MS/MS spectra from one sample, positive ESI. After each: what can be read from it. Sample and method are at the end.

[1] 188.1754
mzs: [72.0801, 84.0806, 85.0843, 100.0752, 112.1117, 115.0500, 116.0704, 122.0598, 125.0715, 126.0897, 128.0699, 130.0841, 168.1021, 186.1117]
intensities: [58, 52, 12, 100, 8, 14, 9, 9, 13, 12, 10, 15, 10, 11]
assignment: ["C4H10N+", "C5H10N+", null, "C5H10NO+ (loss of C4H12N2)", "C7H14N+ (loss of C2H8N2O)", null, null, null, null, null, null, null, null, null]
ID: Likely formula C9H21N3O ([M+H]+, ion C9H22N3O+). Likely class: Carboximidic acids and derivatives. Confidence 0.96. Observed at 18 s.
Candidates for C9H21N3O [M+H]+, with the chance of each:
- 21% N1-Acetylspermidine, CC(=O)NCCCNCCCCN
- 3% N8-Acetylspermidine, CC(=O)NCCCCNCCCN
- 76% something else

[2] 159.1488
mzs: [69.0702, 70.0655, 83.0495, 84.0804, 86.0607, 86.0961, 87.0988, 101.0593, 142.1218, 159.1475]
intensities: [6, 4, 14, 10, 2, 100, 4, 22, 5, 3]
assignment: ["C5H9+ (loss of C3H10N2O)", "C4H8N+ (loss of C4H11NO)", "C5H7O+ (loss of C3H12N2)", "C5H10N+ (loss of C3H9NO)", "C4H8NO+ (loss of C4H11N)", "C5H12N+ (loss of C3H7NO)", null, null, "C8H16NO+ (loss of NH3)", "precursor"]
ID: [M+H]+ of C8H18N2O. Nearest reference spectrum C3:0 Cadaverine, CCC(=O)NCCCCCN; the fit is partial, so an isomer is as likely. Observed at 20 s.

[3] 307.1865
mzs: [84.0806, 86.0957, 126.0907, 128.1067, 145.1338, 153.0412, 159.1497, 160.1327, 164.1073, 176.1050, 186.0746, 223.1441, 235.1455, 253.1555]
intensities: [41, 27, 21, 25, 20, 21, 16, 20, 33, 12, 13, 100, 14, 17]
assignment: ["C5H10N+", "C5H12N+", "C7H12NO+", "C7H14NO+", "C7H17N2O+", "C7H7NO3+•", "C8H19N2O+", "C8H18NO2+", "C10H14NO+", "C11H14NO+", null, "C12H19N2O2+ (loss of CH8O4)", null, "C13H21N2O3+ (loss of 3 H2O)"]
ID: Likely formula C13H26N2O6 ([M+H]+, ion C13H27N2O6+). Confidence 0.94. Observed at 24 s.
Candidates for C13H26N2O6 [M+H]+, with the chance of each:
- 17% CC(=O)NCCCCCNCC(=O)C(O)C(O)C(O)CO (in silico)
- 6% CC(=O)NCCCCCNC(C=O)C(O)C(O)C(O)CO (in silico)
- 77% something else

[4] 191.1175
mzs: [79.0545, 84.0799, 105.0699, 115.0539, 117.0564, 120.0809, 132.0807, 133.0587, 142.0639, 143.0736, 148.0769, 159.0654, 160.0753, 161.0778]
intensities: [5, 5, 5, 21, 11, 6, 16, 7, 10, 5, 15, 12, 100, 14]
assignment: ["C6H7+", null, "C8H9+ (loss of C3H6N2O)", "C9H7+ (loss of C2H8N2O)", "C8H7N+•", null, "C9H10N+ (loss of C2H5NO)", null, "C10H8N+ (loss of CH7NO)", null, null, null, "C10H10NO+ (loss of CH5N)", null]
ID: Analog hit: N-Acetylserotonin | CC(=O)NCCc1c[nH]c2ccc(O)cc12 | [M+H]+ | delta -27.9949 | -CO. Formula C11H14N2O, [M+H]+. The link is tentative. Observed at 34 s.

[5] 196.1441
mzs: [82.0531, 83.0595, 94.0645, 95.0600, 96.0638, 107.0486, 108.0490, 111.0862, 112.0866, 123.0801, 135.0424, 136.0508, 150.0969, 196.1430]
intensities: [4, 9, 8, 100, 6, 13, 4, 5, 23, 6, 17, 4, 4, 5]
assignment: [null, "C4H7N2+", "C6H8N+", "C5H7N2+", null, "C7H7O+ (loss of C3H11N3)", null, null, "C5H10N3+ (loss of C5H8O)", null, null, null, null, "precursor"]
ID: Likely formula C10H17N3O ([M+H]+, ion C10H18N3O+). Likely class: Fatty Acyls. Confidence 0.95. Observed at 46 s.

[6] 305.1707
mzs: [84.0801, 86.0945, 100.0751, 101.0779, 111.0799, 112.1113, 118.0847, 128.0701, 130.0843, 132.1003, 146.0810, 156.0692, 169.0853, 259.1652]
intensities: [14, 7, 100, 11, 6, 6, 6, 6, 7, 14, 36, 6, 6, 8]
assignment: ["C5H10N+", null, "C5H10NO+", null, "C7H11O+", "C7H14N+", "C5H12NO2+", "C6H10NO2+", null, "C6H14NO2+", "C6H12NO3+", null, "C9H13O3+", "C12H23N2O4+ (loss of CH2O2)"]
ID: Likely formula C13H24N2O6 ([M+H]+, ion C13H25N2O6+). Likely class: Carboxylic acids and derivatives. Confidence 0.92. Observed at 67 s.
Candidates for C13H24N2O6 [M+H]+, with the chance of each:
- 5% CCC(C)C(NC(=O)C(NC(C)C(=O)O)C(C)O)C(=O)O (in silico)
- 5% CCC(C)C(NC(=O)C(C)NC(C(=O)O)C(C)O)C(=O)O (in silico)
- 90% something else

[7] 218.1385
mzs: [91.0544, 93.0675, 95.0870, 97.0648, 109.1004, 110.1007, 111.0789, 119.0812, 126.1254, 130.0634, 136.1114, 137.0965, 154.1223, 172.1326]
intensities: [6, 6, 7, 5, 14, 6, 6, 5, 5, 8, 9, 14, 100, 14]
assignment: ["C7H7+", null, null, "C6H9O+", "C8H13+", null, "C7H11O+", null, null, "C9H8N+ (loss of CH12O4)", "C9H14N+ (loss of CH6O4)", "C9H13O+ (loss of CH7NO3)", "C9H16NO+ (loss of CH2O2 + H2O)", "C9H18NO2+ (loss of CH2O2)"]
ID: Ion formula C10H20NO4+; adduct and structure open. Likely class: Carboxylic acids and derivatives. Confidence 1.00. Observed at 69 s.

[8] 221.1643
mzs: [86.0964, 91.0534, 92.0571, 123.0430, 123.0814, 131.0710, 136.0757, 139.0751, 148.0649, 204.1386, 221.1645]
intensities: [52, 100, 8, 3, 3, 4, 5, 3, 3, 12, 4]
assignment: ["C5H12N+", "C7H7+", null, null, null, null, "C8H10NO+ (loss of C5H11N)", null, null, "C13H18NO+ (loss of NH3)", "precursor"]
ID: Likely formula C13H20N2O ([M+H]+, ion C13H21N2O+). Likely class: Benzene and substituted derivatives. Confidence 0.99. Observed at 105 s.
Candidates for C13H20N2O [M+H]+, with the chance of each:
- 22% N-(5-aminopentyl)-2-phenylacetamide, NCCCCCNC(=O)Cc1ccccc1 (in silico)
- 78% something else

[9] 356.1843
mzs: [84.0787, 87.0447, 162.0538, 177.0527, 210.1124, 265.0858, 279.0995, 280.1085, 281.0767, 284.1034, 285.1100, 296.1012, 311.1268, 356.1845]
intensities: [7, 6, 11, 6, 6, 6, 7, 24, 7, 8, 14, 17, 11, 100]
assignment: [null, "C4H7O2+", "C9H8NO2+", "C10H9O3+", "C11H16NO3+", null, "C18H15O3+ (loss of C3H11NO)", "C18H16O3+•", null, "C17H16O4+•", "C17H17O4+ (loss of C4H9N)", "C18H16O4+•", "C19H19O4+ (loss of C2H7N)", "precursor"]
ID: Ion formula C21H26NO4+; adduct and structure open. Confidence 0.97. Observed at 211 s.

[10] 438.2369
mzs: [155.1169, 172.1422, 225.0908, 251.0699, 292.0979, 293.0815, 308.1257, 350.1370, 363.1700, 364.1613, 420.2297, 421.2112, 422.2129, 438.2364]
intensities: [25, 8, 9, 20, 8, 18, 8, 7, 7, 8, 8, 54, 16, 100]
assignment: ["C8H15N2O+", null, "C15H13O2+", "C16H11O3+", "C18H14NO3+", "C18H13O4+", null, "C21H20NO4+ (loss of C4H12N2)", "C22H23N2O3+ (loss of C3H9NO)", null, "C25H30N3O3+ (loss of H2O)", "C25H29N2O4+ (loss of NH3)", null, "precursor"]
ID: Tentative: Lunarine (C25H31N3O4, [M+H]+), O=C1CCC23C=CC(=O)NCCCCNCCCNC(=O)C=Cc4ccc(c2c4)OC3C1, or a close isomer. Class: Organoheterocyclic compounds > Coumarans. Observed at 219 s.

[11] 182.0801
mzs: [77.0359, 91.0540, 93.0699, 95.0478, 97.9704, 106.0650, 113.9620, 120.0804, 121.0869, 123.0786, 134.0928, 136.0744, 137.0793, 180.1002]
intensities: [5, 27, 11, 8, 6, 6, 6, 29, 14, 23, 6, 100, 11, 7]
assignment: [null, "C7H7+ (loss of C2H5NO3)", "C7H9+ (loss of C2H3NO3)", "C6H7O+ (loss of C3H5NO2)", null, "C7H8N+ (loss of C2H4O3)", null, "C8H10N+ (loss of CH2O3)", "C8H11N+•", null, null, "C8H10NO+ (loss of CH2O2)", null, null]
ID: Likely formula C9H11NO3 ([M+H]+, ion C9H12NO3+). Confidence 0.97. Observed at 224 s.

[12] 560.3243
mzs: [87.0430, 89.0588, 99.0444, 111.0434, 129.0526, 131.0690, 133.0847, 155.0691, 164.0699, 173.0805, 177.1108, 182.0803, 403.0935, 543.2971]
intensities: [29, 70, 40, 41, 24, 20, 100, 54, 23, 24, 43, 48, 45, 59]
assignment: ["C4H7O2+", "C4H9O2+", "C5H7O2+", "C6H7O2+", null, "C6H11O3+", "C6H13O3+", "C8H11O3+", "C9H10NO2+", "C8H13O4+", "C8H17O4+", "C9H12NO3+", null, "C24H47O13+ (loss of NH3)"]
ID: Ion formula C24H50NO13+; adduct and structure open. Confidence 0.99. Observed at 224 s.

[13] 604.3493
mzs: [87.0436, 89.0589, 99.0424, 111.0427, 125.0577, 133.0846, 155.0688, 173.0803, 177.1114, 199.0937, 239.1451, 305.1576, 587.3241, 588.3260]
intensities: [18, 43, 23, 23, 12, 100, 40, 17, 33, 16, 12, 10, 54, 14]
assignment: ["C4H7O2+", "C4H9O2+", null, "C6H7O2+", null, "C6H13O3+", "C8H11O3+", "C8H13O4+", "C8H17O4+", null, null, "C14H25O7+", "C26H51O14+ (loss of NH3)", null]
ID: Likely formula C26H50O14 ([M+NH4]+, ion C26H54NO14+). Confidence 0.94. Observed at 228 s.

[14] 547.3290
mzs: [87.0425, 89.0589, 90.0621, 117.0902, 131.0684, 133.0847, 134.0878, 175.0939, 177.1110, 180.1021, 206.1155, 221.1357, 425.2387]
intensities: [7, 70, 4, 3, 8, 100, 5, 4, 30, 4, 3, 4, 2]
assignment: ["C4H7O2+", "C4H9O2+", null, null, null, "C6H13O3+", null, null, "C8H17O4+", null, null, null, null]
ID: Ion formula C24H51O13+; adduct and structure open. Likely class: Organooxygen compounds. Confidence 0.99. Observed at 232 s.

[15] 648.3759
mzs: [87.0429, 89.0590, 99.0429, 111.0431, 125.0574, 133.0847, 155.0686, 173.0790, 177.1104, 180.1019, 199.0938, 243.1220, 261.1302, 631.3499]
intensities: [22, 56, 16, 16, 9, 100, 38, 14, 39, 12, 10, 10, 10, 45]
assignment: ["C4H7O2+", "C4H9O2+", "C5H7O2+", "C6H7O2+", null, "C6H13O3+", "C8H11O3+", "C8H13O4+", "C8H17O4+", "C10H14NO2+", null, "C12H19O5+", "C12H21O6+", "C28H55O15+ (loss of NH3)"]
ID: Likely formula C28H54O15 ([M+NH4]+, ion C28H58NO15+). Confidence 0.92. Observed at 233 s.
Candidates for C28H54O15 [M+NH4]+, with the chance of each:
- 8% OCCOCCOCCOCCOCCOCCOC1COC2C(OCCOCCOCCOCCOCCO)COC12 (in silico)
- 5% O=C(O)CCCCC(=O)OCCOCCOCCOCCOCCOCCOCCOCCOCCOCCOCCO
- 87% something else

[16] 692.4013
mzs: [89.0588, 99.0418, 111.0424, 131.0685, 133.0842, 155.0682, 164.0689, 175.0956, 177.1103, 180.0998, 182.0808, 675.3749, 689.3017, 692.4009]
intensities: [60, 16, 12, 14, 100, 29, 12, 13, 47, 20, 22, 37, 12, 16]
assignment: ["C4H9O2+", null, "C6H7O2+", "C6H11O3+", "C6H13O3+", null, "C9H10NO2+", "C8H15O4+", "C8H17O4+", "C10H14NO2+", "C9H12NO3+", "C30H59O16+ (loss of NH3)", null, "precursor"]
ID: Ion formula C30H62NO16+; adduct and structure open. Confidence 0.95. Observed at 237 s.

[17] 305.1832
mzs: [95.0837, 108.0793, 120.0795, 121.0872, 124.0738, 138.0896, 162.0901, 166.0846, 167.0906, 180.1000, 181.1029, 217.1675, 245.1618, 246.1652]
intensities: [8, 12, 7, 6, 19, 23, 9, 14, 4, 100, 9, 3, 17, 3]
assignment: [null, "C7H10N+", "C8H10N+", null, null, "C8H12NO+", "C10H12NO+", "C9H12NO2+", null, "C10H14NO2+", null, null, null, null]
ID: Ion formula C17H25N2O3+; adduct and structure open. Confidence 0.98. Observed at 250 s.

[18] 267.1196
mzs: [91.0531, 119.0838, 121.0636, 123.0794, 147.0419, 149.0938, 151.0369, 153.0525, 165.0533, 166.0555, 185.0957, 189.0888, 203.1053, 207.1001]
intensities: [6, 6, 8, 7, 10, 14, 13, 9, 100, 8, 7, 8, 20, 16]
assignment: ["C7H7+", "C9H11+", "C8H9O+", null, null, null, null, null, "C9H9O3+", null, "C13H13O+ (loss of CH6O4)", "C12H13O2+ (loss of C2H6O3)", "C13H15O2+ (loss of CH2O2 + H2O)", "C12H15O3+ (loss of C2H4O2)"]
ID: Ion formula C14H19O5+; adduct and structure open. Confidence 0.98. Observed at 260 s.

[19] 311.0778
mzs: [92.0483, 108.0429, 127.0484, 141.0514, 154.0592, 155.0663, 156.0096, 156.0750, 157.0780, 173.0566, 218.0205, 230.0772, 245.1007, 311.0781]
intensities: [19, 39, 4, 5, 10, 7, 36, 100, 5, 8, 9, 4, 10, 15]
assignment: ["C6H6N+", null, "C5H7N2O2+", null, "C6H8N3O2+", null, null, "C6H10N3O2+", null, null, "C6H8N3O4S+ (loss of C6H7N)", null, "C12H13N4O2+ (loss of H2O2S)", "precursor"]
ID: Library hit: Sulfadimethoxine; C12H14N4O4S; [M+H]+; COc1cc(NS(=O)(=O)c2ccc(N)cc2)nc(OC)n1. The spectrum does not separate it from Sulfadoxine (COc1ncnc(NS(=O)(=O)c2ccc(N)cc2)c1OC). (Benzenoids / Benzene and substituted derivatives). Observed at 262 s.

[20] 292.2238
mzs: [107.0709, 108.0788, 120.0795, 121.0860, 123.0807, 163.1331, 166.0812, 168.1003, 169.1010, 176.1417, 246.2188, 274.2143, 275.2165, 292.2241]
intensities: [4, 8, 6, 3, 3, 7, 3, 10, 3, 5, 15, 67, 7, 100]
assignment: [null, null, "C8H10N+", null, null, null, null, "C9H14NO2+", null, "C12H18N+", "C17H28N+ (loss of CH2O2)", "C18H28NO+ (loss of H2O)", null, "precursor"]
ID: Likely formula C18H29NO2 ([M+H]+, ion C18H30NO2+). Confidence 0.93. Observed at 278 s.

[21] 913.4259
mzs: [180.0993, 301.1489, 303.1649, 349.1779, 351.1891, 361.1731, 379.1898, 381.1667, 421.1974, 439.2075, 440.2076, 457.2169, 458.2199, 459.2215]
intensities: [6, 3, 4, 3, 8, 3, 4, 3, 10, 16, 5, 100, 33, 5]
assignment: [null, null, null, null, null, null, null, null, "C26H29O5+", "C26H31O6+", null, null, null, null]
ID: Ion formula C52H65O14+; adduct and structure open. Confidence 0.96. Observed at 284 s.

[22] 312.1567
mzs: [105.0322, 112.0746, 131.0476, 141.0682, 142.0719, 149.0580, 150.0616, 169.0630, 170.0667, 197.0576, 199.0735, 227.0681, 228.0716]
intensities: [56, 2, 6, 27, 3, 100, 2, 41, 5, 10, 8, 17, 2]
assignment: ["C7H5O+", null, "C9H7O+", "C11H9+", null, "C9H9O2+", null, "C12H9O+", null, "C13H9O2+", "C13H11O2+", "C14H11O3+ (loss of C5H11N)", null]
ID: Ion formula C19H22NO3+; adduct and structure open. Likely class: Benzodioxoles. Confidence 1.00. Observed at 361 s.

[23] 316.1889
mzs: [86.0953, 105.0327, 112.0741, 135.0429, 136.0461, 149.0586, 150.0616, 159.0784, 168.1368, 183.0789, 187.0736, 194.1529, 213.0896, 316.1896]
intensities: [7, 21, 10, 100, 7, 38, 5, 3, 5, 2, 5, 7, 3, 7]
assignment: ["C5H12N+", "C7H5O+", "C6H10NO+", "C8H7O2+", null, "C9H9O2+", null, null, "C10H18NO+", null, "C12H11O2+", "C12H20NO+", null, "precursor"]
ID: Ion formula C19H26NO3+; adduct and structure open. Likely class: Benzodioxoles. Confidence 1.00. Observed at 368 s.

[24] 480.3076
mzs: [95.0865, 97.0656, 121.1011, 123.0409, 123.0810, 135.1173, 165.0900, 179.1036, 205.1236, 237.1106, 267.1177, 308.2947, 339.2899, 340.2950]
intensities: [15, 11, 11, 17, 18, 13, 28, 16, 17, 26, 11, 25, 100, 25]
assignment: [null, "C6H9O+", "C9H13+", null, null, "C10H15+", "C10H13O2+", null, null, "C13H17O4+", null, "C20H38NO+", "C21H39O3+", null]
ID: Level 3: LPE 18:1 | C23H46NO7P | [M+H]+. Observed at 388 s.

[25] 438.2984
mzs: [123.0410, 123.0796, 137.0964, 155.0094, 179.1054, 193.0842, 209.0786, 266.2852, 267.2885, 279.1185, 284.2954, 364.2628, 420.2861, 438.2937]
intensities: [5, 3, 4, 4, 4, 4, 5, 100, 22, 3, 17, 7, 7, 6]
assignment: [null, null, null, "C3H8O5P+", null, "C11H13O3+", null, "C18H36N+", null, null, "C18H38NO+", null, "C21H43NO5P+ (loss of H2O)", "precursor"]
ID: Likely formula C21H44NO6P ([M+H]+, ion C21H45NO6P+). Likely class: Glycerophospholipids. Confidence 0.93. Observed at 389 s.

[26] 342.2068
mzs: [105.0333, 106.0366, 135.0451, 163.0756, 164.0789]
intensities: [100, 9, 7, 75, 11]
assignment: ["C7H5O+", null, null, "C10H11O2+", null]
ID: Ion formula C21H28NO3+; adduct and structure open. Likely class: Benzodioxoles. Confidence 1.00. Observed at 394 s.

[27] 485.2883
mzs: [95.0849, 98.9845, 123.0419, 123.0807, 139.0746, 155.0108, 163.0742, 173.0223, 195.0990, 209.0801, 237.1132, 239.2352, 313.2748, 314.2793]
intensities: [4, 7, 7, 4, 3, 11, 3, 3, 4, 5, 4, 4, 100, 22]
assignment: [null, null, null, null, null, "C3H8O5P+", null, null, null, null, null, "C16H31O+", "C19H37O3+", null]
ID: Level 3: C22H45O9P | [M+H]+ | LPG 16:0 or isomer. (lysophosphatidylglycerol). Observed at 396 s.

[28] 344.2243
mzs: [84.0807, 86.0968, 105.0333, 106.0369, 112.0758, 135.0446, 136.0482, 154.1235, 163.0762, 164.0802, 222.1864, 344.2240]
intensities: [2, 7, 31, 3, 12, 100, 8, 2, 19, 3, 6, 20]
assignment: ["C5H10N+", "C5H12N+", null, null, "C6H10NO+", "C8H7O2+", null, null, null, null, null, "precursor"]
ID: Tentative: Piperolein B (C21H29NO3, [M+H]+), O=C(CCCCCCC=Cc1ccc2c(c1)OCO2)N1CCCCC1, or a close isomer. Compound class: Benzodioxoles. Observed at 403 s.

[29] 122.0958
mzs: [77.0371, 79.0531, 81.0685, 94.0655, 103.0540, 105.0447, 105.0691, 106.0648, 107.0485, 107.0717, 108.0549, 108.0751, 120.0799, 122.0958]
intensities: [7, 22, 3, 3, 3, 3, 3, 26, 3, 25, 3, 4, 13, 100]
assignment: ["C6H5+ (loss of C2H7N)", "C6H7+ (loss of C2H5N)", "C6H9+ (loss of C2H3N)", "C6H8N+ (loss of C2H4)", null, null, "C8H9+ (loss of NH3)", "C7H8N+ (loss of CH4)", null, "C7H9N+•", null, null, null, "precursor"]
ID: Ion formula C8H12N+; adduct and structure open. Confidence 0.92. Observed at 793 s.

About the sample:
Organism or sample type: Homo sapiens
Acquired on: maXis
Preparation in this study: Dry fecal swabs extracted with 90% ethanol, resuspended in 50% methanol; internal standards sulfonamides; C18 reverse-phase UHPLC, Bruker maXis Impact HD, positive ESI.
Sample metadata: method: C18 RP-UHPLC, positive ESI, Bruker maXis Impact HD; extract: 90% ethanol, resuspended in 50% methanol; material: feces (swab extract)
Title: feeding study
MassIVE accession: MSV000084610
